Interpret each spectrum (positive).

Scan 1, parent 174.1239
61.040;2, 86.097;6 <C5H12N+ (loss of C2H4N2O2)>, 88.039;5 <C3H6NO2+ (loss of C4H10N2)>, 90.055;2, 100.076;13 <C5H10NO+ (loss of C2H6N2O)>, 114.066;12 <C4H8N3O+ (loss of C3H8O)>, 114.091;100 <C6H12NO+ (loss of CH4N2O)>, 115.095;7, 116.071;3, 134.045;2, 157.097;1
-> Ion C7H16N3O2+, likely [M+H]+ of C7H15N3O2; structure open. Elutes at 56 s.
Structure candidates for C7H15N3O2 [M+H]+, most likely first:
N-[4-(carbamoylamino)butyl]acetamide, CC(=O)NCCCCNC(N)=O (in silico), p=0.09
propyl 2-[carbamimidoyl(methyl)amino]acetate, CCCOC(=O)CN(C)C(=N)N, p=0.05
other, p=0.86

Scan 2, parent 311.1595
84.081;11 <C5H10N+>, 86.096;2 <C5H12N+>, 126.022;5, 126.091;5 <C7H12NO+>, 128.107;2 <C7H14NO+>, 130.086;9 <C6H12NO2+>, 140.071;16 <C7H10NO2+>, 148.062;3, 149.096;2 <C10H13O+>, 154.086;3 <C8H12NO2+>, 172.097;3 <C8H14NO3+>, 180.088;2, 269.149;3 <C13H21N2O4+ (loss of C2H2O)>, 311.159;100 <precursor>
-> Ion C15H23N2O5+, likely [M+H]+ of C15H22N2O5; structure open. Elutes at 60 s.
Structure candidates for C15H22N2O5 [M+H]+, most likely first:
COc1cn(CCCCC(NC(C)=O)C(=O)O)c(C)cc1=O (in silico), p=0.07
CCc1c(O)c(=O)ccn1CCCCC(NC(C)=O)C(=O)O (in silico), p=0.03
other, p=0.90

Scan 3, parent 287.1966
70.065;7, 84.081;42 <C5H10N+>, 86.097;24 <C5H12N+>, 130.086;31 <C6H12NO2+>, 132.969;9, 172.096;7 <C8H14NO3+>, 178.784;6, 182.154;54 <C11H20NO+>, 227.176;9 <C12H23N2O2+ (loss of C2H4O2)>, 240.134;12, 242.006;7, 245.185;8, 287.196;100 <precursor>
-> Level 3: related to the [M+H]+ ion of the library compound, CCCNCCCCC(NC(C)=O)C(=O)O, with +C3H4O (+56.0262 Da). That gives C14H26N2O4 ([M+H]+). Treat the relationship as a lead only. Elutes at 62 s.

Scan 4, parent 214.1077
61.040;10, 84.960;11, 113.964;10, 127.075;35 <C7H11O2+ (loss of C3H5NO2)>, 136.039;39 <C7H6NO2+ (loss of C3H10O2)>, 137.060;23 <C8H9O2+ (loss of C2H7NO2)>, 150.090;26, 154.050;11 <C7H8NO3+ (loss of C3H8O)>, 155.071;37 <C8H11O3+ (loss of C2H5NO)>, 168.102;82 <C9H14NO2+ (loss of CH2O2)>, 173.080;8 <C8H13O4+ (loss of C2H3N)>, 196.097;100 <C10H14NO3+ (loss of H2O)>, 196.133;9, 214.107;11 <precursor>
-> Ion C10H16NO4+, likely [M+H]+ of C10H15NO4; structure open. Elutes at 62 s.

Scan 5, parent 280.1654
70.029;11 <C3H4NO+>, 84.081;6 <C5H10N+>, 109.076;11 <C6H9N2+>, 120.081;40 <C8H10N+>, 149.023;4 <C8H5O3+>, 166.086;20 <C9H12NO2+>, 175.123;15 <C11H15N2+>, 177.139;3 <C11H17N2+>, 192.149;6 <C11H18N3+ (loss of C3H4O3)>, 193.134;7 <C11H17N2O+ (loss of C3H5NO2)>, 235.107;19 <C12H15N2O3+ (loss of C2H7N)>, 236.176;5 <C13H22N3O+ (loss of CO2)>, 238.154;6, 280.165;100 <precursor>
-> Formula C14H21N3O3 ([M+H]+), rings plus double bonds: 6. No structure assigned. Elutes at 63 s.

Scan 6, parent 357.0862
87.871;3, 89.006;7 <C3H5OS+>, 97.028;100 <C5H5O2+>, 119.016;7 <C4H7O2S+>, 137.046;9 <C5H5N4O+>, 141.016;4, 146.060;32 <C9H8NO+>, 180.102;5 <C10H14NO2+>, 185.027;9 <C8H9O3S+>, 200.189;5, 203.038;16, 221.048;23 <C8H13O5S+>, 250.109;4, 298.832;4
-> Ion C13H17N4O6S+, likely [M+H]+ of C13H16N4O6S; structure open. Elutes at 67 s.
Structure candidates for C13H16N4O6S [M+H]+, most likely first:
O=C(O)CCSCC1OC(n2cnc3c(=O)[nH]cnc32)C(O)C1O (in silico), p=0.24
other, p=0.76

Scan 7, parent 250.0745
76.022;36 <C2H6NS+>, 118.032;36 <C4H8NOS+>, 119.016;24 <C4H7O2S+>, 137.060;100 <C8H9O2+>, 144.047;49 <C6H10NOS+>, 146.027;38 <C5H8NO2S+>, 155.070;65 <C8H11O3+ (loss of CH5NO2S)>, 162.058;32 <C6H12NO2S+ (loss of C3H4O3)>, 173.081;56 <C8H13O4+ (loss of CH3NOS)>, 186.058;20 <C8H12NO2S+ (loss of CH2O2 + H2O)>, 190.052;23, 191.037;27 <C7H11O4S+ (loss of C2H5NO)>, 204.068;49 <C8H14NO3S+ (loss of CH2O2)>, 233.084;95
-> Ion C9H16NO5S+, likely [M+H]+ of C9H15NO5S; structure open. Elutes at 69 s.
Structure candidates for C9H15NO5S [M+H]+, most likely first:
CC(=O)NC(CSCC(C)C(=O)O)C(=O)O, p=0.15
3-[(2R)-2-acetamido-2-carboxyethyl]sulfanylbutanoic acid, CC(=O)NC(CSC(C)CC(=O)O)C(=O)O, p=0.10
other, p=0.75

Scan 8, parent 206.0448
61.040;2, 132.044;2, 178.050;71 <C9H8NO3+ (loss of CO)>, 179.053;8, 206.045;100 <precursor>
-> Ion C10H8NO4+, likely [M+H]+ of C10H7NO4; structure open. Likely class: Quinolines and derivatives. Elutes at 80 s.
Structure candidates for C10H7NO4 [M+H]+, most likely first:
xanthurenic acid, O=C(O)c1cc(O)c2cccc(O)c2n1, p=0.36
6-hydroxykynurenic acid, O=C(O)c1cc(=O)c2cc(O)ccc2[nH]1, p=0.05
(8-hydroxy-4-oxo-1H-quinolin-2-yl) formate, O=COc1cc(=O)c2cccc(O)c2[nH]1, p=0.04
other, p=0.55

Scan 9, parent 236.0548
75.027;17, 76.040;11, 115.075;12, 134.058;16, 144.044;14 <C9H6NO+ (loss of C2H4O4)>, 150.008;13, 152.070;25 <C8H10NO2+ (loss of C3O3)>, 162.055;51 <C9H8NO2+ (loss of C2H2O3)>, 176.072;12, 190.050;40 <C10H8NO3+ (loss of CH2O2)>, 194.079;79, 195.083;16, 208.061;100 <C10H10NO4+ (loss of CO)>, 236.055;99 <precursor>
-> Ion C11H10NO5+, likely [M+H]+ of C11H9NO5; structure open. Elutes at 83 s.

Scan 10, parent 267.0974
61.040;8, 88.039;17 <C3H6NO2+>, 110.060;35 <C6H8NO+>, 130.050;13 <C5H8NO3+>, 136.039;5 <C7H6NO2+>, 158.045;15 <C6H8NO4+>, 162.055;98 <C9H8NO2+>, 166.050;5 <C8H8NO3+>, 190.050;41 <C10H8NO3+ (loss of C2H7NO2)>, 206.045;4, 208.060;100 <C10H10NO4+ (loss of C2H5NO)>, 227.089;12, 249.087;4 <C12H13N2O4+ (loss of H2O)>, 267.095;4 <precursor>
-> C12H14N2O5, [M+H]+: CC(=O)NC(CC(=O)c1cccc(O)c1N)C(=O)O or an isomer (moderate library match). Elutes at 85 s.

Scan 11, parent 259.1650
84.081;65 <C5H10N+>, 85.084;3, 129.102;15 <C6H13N2O+>, 130.086;3, 144.081;3, 154.123;100 <C9H16NO+>, 155.126;11, 162.055;2, 172.096;3, 189.123;10 <C8H17N2O3+ (loss of C4H6O)>, 195.100;4, 217.155;9 <C10H21N2O3+ (loss of C2H2O)>, 241.155;8 <C12H21N2O3+ (loss of H2O)>, 259.166;8 <precursor>
-> Ion C12H23N2O4+, likely [M+H]+ of C12H22N2O4; structure open. Likely class: Carboxylic acids and derivatives. Elutes at 92 s.
Structure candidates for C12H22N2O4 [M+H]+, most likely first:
CCCC(=O)NCCCCC(NC(C)=O)C(=O)O (in silico), p=0.20
other, p=0.80

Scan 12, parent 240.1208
61.040;3, 95.086;2, 105.033;56 <C7H5O+>, 106.037;6, 112.022;2, 126.022;11, 130.974;2, 158.968;9, 176.979;6, 180.065;21, 200.128;3 <C10H18NO3+ (loss of HNaO)>, 221.170;3, 224.094;2, 240.121;100 <precursor>
-> Ion C10H19NNaO4+, likely [M+Na]+ of C10H19NO4; structure open. Another ion of the same compound would help confirm this. Elutes at 94 s.

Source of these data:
Organism: Rattus norvegicus
MS platform: Q Exactive
Preparation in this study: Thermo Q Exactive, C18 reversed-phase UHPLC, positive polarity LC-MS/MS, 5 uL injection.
Sample: method: C18 RP-UHPLC, Q Exactive, positive mode; material: urine
